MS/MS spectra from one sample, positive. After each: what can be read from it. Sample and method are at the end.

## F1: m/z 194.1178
89.060[1]
93.070[1]
95.049[1]
107.049[4] <C7H7O+ (loss of C4H9NO)>
109.959[1]
113.964[2]
119.951[1]
122.060[1]
123.044[1]
126.972[1]
131.951[1]
131.974[1]
135.044[53] <C8H7O2+ (loss of C3H9N)>
136.048[6]
137.048[1]
139.063[1]
140.071[2] <C7H10NO2+ (loss of C4H6)>
141.970[1]
142.978[1]
145.029[1]
149.060[1]
149.961[2]
150.055[13] <C8H8NO2+ (loss of C3H8)>
166.050[2]
170.973[2]
172.953[2]
172.977[1]
177.055[1]
178.050[16]
181.037[1]
190.962[1]
194.118[100] <C11H16NO2+ precursor>
-> The ion is C11H16NO2+. Estimated probability 0.98. It comes off at 57 s.

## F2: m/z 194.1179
89.060[1]
93.070[1]
95.049[1]
107.049[4] <C7H7O+ (loss of C4H9NO)>
109.959[1]
113.964[2]
122.060[1]
123.044[1]
125.964[1]
126.972[1]
131.951[1]
131.974[1]
135.044[53] <C8H7O2+ (loss of C3H9N)>
136.047[5]
137.047[2]
137.060[1]
139.063[1]
140.070[2]
141.970[2]
142.978[1]
149.961[2]
150.055[12] <C8H8NO2+ (loss of C3H8)>
166.050[1]
170.973[3]
172.953[2]
172.977[1]
177.055[1]
178.050[17]
181.037[1]
190.963[1]
194.118[100] <C11H16NO2+ precursor>
-> The ion is C11H16NO2+. Estimated probability 0.98. It comes off at 62 s.

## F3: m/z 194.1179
89.060[1]
93.070[1]
95.049[1]
107.049[4] <C7H7O+ (loss of C4H9NO)>
109.959[2]
113.964[2]
122.060[1]
123.044[1]
126.972[1]
131.951[1]
135.044[54] <C8H7O2+ (loss of C3H9N)>
136.048[5]
137.047[1]
139.063[1]
140.071[2]
141.971[1]
142.978[2]
149.060[1]
149.961[2]
150.055[12] <C8H8NO2+ (loss of C3H8)>
166.050[1]
170.973[2]
172.952[2]
172.978[1]
177.055[1]
178.050[16]
181.037[1]
190.964[1]
194.118[100] <C11H16NO2+ precursor>
-> The ion is C11H16NO2+. Estimated probability 0.98. It comes off at 67 s.

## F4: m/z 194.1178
93.070[1]
95.049[1]
107.049[5] <C7H7O+ (loss of C4H9NO)>
109.959[2]
113.964[2]
122.060[1]
131.951[1]
131.974[1]
135.044[56] <C8H7O2+ (loss of C3H9N)>
136.047[5]
137.047[1]
139.063[1]
140.070[2]
141.970[1]
142.978[1]
149.060[1]
149.962[2]
150.055[13] <C8H8NO2+ (loss of C3H8)>
166.050[1]
170.972[2]
172.953[2]
172.978[1]
178.050[16]
194.118[100] <C11H16NO2+ precursor>
-> The ion is C11H16NO2+. Estimated probability 0.98. It comes off at 72 s.

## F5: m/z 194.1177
83.930[1]
89.060[1]
93.070[1]
95.049[1]
107.049[4] <C7H7O+ (loss of C4H9NO)>
109.959[1]
113.964[2]
122.060[1]
126.972[1]
131.951[1]
131.974[1]
135.044[54] <C8H7O2+ (loss of C3H9N)>
136.047[6]
137.048[1]
139.063[1]
140.070[2]
141.970[1]
142.978[1]
149.060[1]
149.961[1]
150.055[9] <C8H8NO2+ (loss of C3H8)>
166.050[1]
170.973[2]
172.953[2]
172.977[1]
178.050[13]
181.037[1]
194.117[100] <C11H16NO2+ precursor>
-> The ion is C11H16NO2+. Estimated probability 0.98. It comes off at 78 s.

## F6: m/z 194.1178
89.060[1]
93.070[1]
95.049[1]
107.049[4] <C7H7O+ (loss of C4H9NO)>
109.959[2]
113.964[3]
119.951[1]
122.060[1]
123.044[1]
131.951[1]
131.974[1]
135.044[53] <C8H7O2+ (loss of C3H9N)>
136.047[6]
137.047[1]
139.062[1]
140.070[2]
141.970[1]
142.978[1]
149.060[1]
149.962[2]
150.055[10] <C8H8NO2+ (loss of C3H8)>
166.050[1]
170.973[2]
172.953[1]
172.977[1]
177.054[1]
178.050[14]
181.037[1]
194.118[100] <C11H16NO2+ precursor>
-> The ion is C11H16NO2+. Estimated probability 0.98. It comes off at 88 s.

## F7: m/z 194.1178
89.060[1]
93.070[1]
95.049[1]
107.049[5] <C7H7O+ (loss of C4H9NO)>
109.959[1]
113.964[3]
122.060[1]
123.044[1]
126.972[1]
131.974[2]
135.044[54] <C8H7O2+ (loss of C3H9N)>
136.047[7]
137.047[1]
139.063[1]
140.071[1]
141.971[1]
142.978[1]
145.029[1]
149.060[1]
149.962[2]
150.055[10] <C8H8NO2+ (loss of C3H8)>
166.050[1]
170.973[2]
172.953[1]
172.978[1]
177.055[2]
178.050[14]
194.117[100] <C11H16NO2+ precursor>
-> The ion is C11H16NO2+. Estimated probability 0.98. It comes off at 99 s.

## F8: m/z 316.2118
81.071[6] <C6H9+>
84.082[5] <C5H10N+>
95.087[1]
102.091[100] <C5H12NO+>
103.096[6]
115.040[4]
123.117[22] <C9H15+>
124.121[2]
128.108[2]
165.208[1]
184.933[1]
192.180[1]
232.931[2]
250.944[1]
316.212[47] <C16H30NO5+ precursor>
-> Ion C16H30NO5+, likely [M+H]+ of C16H29NO5; structure open. Class: Fatty Acyls. Estimated probability 0.91. It comes off at 101 s.
Structure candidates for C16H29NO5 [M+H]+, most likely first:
COC(=O)CCC(=O)OCCN1C(C)(C)CC(O)CC1(C)C (0.11)
CC1(C)CC(OC(=O)CCCC(=O)O)CC(C)(C)N1CCO (in silico) (0.03)
COC(=O)CCC(=O)OC1CC(C)(C)N(CCO)C(C)(C)C1 (in silico) (0.03)
none of these (0.83)

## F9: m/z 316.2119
81.070[5] <C6H9+>
84.081[4]
102.091[100] <C5H12NO+>
103.095[6]
115.039[4]
123.117[22] <C9H15+>
124.120[1]
128.107[3]
316.212[51] <C16H30NO5+ precursor>
-> Ion C16H30NO5+, likely [M+H]+ of C16H29NO5; structure open. Class: Fatty Acyls. Estimated probability 0.92. It comes off at 107 s.
Structure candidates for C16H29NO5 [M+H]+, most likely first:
COC(=O)CCC(=O)OCCN1C(C)(C)CC(O)CC1(C)C (0.11)
CC1(C)CC(OC(=O)CCCC(=O)O)CC(C)(C)N1CCO (in silico) (0.03)
COC(=O)CCC(=O)OC1CC(C)(C)N(CCO)C(C)(C)C1 (in silico) (0.03)
none of these (0.83)

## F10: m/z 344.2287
81.070[3]
86.061[6]
86.901[3]
87.045[4] <C4H7O2+>
89.060[100] <C4H9O2+>
93.871[3]
133.086[78] <C6H13O3+>
134.091[4]
140.070[4]
168.140[14]
177.114[23] <C11H15NO+•>
232.931[6]
250.940[4]
325.299[4]
327.202[37] <C14H31O8+ (loss of NH3)>
337.293[3]
-> The ion is C14H34NO8+. Class: Organooxygen compounds. Estimated probability 1.00. It comes off at 111 s.

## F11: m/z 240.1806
89.060[3]
103.075[100] <C5H11O2+>
104.079[7]
133.086[3]
147.102[18] <C7H15O3+ (loss of C3H11NO2)>
148.105[2]
223.154[13] <C10H23O5+ (loss of NH3)>
224.157[2]
240.180[1] <C10H26NO5+ precursor>
-> Best structure, with high confidence: Tetraglyme, COCCOCCOCCOCCOC (C10H22O5, [M+NH4]+). Class: Organooxygen compounds. Estimated probability 0.97. It comes off at 117 s.
Structure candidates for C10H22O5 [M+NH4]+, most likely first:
Tetraglyme, COCCOCCOCCOCCOC (0.97)
none of these (0.03)

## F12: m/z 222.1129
79.055[3]
89.060[3]
91.054[17] <C7H7+>
93.071[9] <C7H9+>
103.075[94] <C5H11O2+>
113.964[25]
119.049[51] <C8H7O+>
120.054[4]
121.065[3]
121.103[3]
131.976[7]
135.044[14] <C8H7O2+ (loss of C4H9NO)>
137.049[3]
137.966[3]
141.959[20]
145.066[4]
155.975[31]
156.985[12]
159.969[21]
163.039[33] <C9H7O3+ (loss of C3H9N)>
163.078[18]
165.057[10]
174.995[4]
176.983[22]
177.093[3]
177.956[20]
178.123[45] <C11H16NO+ (loss of CO2)>
179.128[4]
194.993[8]
196.063[8]
199.996[21]
200.920[3]
200.972[29]
205.052[3]
205.089[4]
222.113[100] <C12H16NO3+ precursor>
-> Ion C12H16NO3+, likely [M+H]+ of C12H15NO3; structure open. Estimated probability 0.90. It comes off at 122 s.

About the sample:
Organism: Zea mays with Bacillus subtilis
Acquired on: Q-Exactive
Preparation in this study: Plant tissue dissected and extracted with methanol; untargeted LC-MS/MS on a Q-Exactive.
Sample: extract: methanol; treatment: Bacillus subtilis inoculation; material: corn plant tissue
Data set: Corn-Bacillus Interaction V
Tags: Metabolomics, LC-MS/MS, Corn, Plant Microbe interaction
